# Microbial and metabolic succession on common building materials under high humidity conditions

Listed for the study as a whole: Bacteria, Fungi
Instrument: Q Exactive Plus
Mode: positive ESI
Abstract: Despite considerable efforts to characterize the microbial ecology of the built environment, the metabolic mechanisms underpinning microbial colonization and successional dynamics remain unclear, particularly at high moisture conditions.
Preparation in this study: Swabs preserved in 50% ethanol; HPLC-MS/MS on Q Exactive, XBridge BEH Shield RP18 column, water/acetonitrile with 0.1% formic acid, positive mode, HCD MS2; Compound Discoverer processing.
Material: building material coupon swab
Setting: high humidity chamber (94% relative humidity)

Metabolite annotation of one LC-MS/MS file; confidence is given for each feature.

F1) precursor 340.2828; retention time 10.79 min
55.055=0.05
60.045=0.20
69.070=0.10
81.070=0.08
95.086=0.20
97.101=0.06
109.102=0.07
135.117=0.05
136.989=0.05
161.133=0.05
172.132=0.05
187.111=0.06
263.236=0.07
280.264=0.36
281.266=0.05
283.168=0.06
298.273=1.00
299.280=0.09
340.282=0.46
Ion formula C20H38NO3+; adduct and structure open. (p = 1.00)

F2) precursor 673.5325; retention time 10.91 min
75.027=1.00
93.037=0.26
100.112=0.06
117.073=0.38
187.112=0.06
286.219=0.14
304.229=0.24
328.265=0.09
No confident match or formula.

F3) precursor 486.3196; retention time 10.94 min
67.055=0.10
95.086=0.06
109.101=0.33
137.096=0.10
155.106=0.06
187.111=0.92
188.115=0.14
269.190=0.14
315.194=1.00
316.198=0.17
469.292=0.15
Ion C29H44NO5+, likely [M+NH4]+ of C29H40O5; structure open. (p = 0.78)

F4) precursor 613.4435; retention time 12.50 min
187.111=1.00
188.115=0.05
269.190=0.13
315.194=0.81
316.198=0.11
Ion formula C38H61O6+; adduct and structure open. (p = 0.93)
